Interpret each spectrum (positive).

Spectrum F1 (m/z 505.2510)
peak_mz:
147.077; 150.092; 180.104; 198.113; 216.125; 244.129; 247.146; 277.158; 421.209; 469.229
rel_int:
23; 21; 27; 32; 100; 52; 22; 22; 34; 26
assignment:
C5H11N2O3+; C9H12NO+; -; C10H16NO3+; C13H16N2O+•; C10H18N3O4+; -; -; -; C21H33N4O8+
Assignment: C21H37N4O10+; most likely C21H36N4O10 as [M+H]+. No structure assigned. Class: Carboxylic acids and derivatives. tR 1.0 min.
Possible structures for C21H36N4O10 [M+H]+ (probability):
CC(C)C(NCC(=O)C(O)C(O)C(O)CO)C(=O)N1CCCC1C(=O)NC(CCC(N)=O)C(=O)O (in silico) (0.05)
CC(C)C(NCC1(O)OCC(O)C(O)C1O)C(=O)N1CCCC1C(=O)NC(CCC(N)=O)C(=O)O (in silico) (0.05)
none of these (0.90)

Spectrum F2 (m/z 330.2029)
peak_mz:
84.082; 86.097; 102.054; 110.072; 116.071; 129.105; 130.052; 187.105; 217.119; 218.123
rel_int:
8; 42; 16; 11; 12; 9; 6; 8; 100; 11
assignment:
-; C5H12N+; C4H8NO2+; C5H8N3+; C5H10NO2+; -; -; -; C9H17N2O4+; -
Assignment: C15H28N3O5+; most likely C15H27N3O5 as [M+H]+. No structure assigned. tR 2.2 min.

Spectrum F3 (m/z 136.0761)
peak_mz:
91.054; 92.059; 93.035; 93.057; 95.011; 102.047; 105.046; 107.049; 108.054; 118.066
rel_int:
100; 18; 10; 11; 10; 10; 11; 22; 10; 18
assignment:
C7H7+; -; -; -; -; C8H6+•; -; C7H7O+; -; -
Assignment: Ion formula C8H10NO+; adduct and structure open. tR 1.7 min.

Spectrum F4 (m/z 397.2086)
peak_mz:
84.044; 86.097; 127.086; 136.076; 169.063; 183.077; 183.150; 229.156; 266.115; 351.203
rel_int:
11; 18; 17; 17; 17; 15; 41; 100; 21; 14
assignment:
C4H6NO+; -; C6H11N2O+; C8H10NO+; C10H7N3+•; C8H11N2O3+; C10H19N2O+; C11H21N2O3+; -; C17H27N4O4+
Assignment: C18H29N4O6+; most likely C18H28N4O6 as [M+H]+. No structure assigned. Class: Polypeptides. tR 2.5 min.
Possible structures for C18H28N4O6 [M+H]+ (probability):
CCC(C)C(NC(=O)C1CCCN1C(=O)CNC(=O)C1CCC(=O)N1)C(=O)O (in silico) (0.12)
CC(C)CC(NC(=O)C1CCCN1C(=O)CNC(=O)C1CCC(=O)N1)C(=O)O (in silico) (0.06)
none of these (0.82)

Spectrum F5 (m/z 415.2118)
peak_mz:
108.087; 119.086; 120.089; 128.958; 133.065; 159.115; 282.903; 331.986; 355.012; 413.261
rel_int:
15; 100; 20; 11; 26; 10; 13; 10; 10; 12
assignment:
-; C9H11+; -; -; C9H9O+; -; -; -; -; -
Assignment: Ion formula C24H31O6+; adduct and structure open. tR 5.5 min.

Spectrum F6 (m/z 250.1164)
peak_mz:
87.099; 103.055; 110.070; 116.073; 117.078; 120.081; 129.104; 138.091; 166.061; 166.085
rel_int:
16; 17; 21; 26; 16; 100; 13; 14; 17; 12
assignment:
-; C8H7+; C3H9N3Na+; -; -; C8H10N+; -; C8H12NO+; C7H8N3O2+; -
Assignment: C10H17N3NaO3+; most likely C10H17N3O3 as [M+Na]+. No structure assigned. Class: Carboxylic acids and derivatives. Another ion of the same compound would help confirm this. tR 1.7 min.

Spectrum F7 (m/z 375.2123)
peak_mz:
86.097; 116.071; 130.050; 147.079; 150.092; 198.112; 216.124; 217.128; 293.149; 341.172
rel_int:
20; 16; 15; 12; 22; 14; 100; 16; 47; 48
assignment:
C5H12N+; C5H10NO2+; C5H8NO3+; -; C9H12NO+; C10H16NO3+; C10H18NO4+; -; C15H21N2O4+; C16H25N2O6+
Assignment: C17H31N2O7+; most likely C17H30N2O7 as [M+H]+. No structure assigned. tR 1.8 min.

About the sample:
Species: Prevotella melaninogenica
Acquired on: maXis
Study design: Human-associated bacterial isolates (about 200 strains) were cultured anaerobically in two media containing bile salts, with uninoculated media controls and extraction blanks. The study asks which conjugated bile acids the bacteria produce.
Strain: Prevotella melaninogenica D18
Material: bacterial culture
Method: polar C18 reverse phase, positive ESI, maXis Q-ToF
Time: 72 h anaerobic incubation
Medium: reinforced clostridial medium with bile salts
Extract: methanol
Study: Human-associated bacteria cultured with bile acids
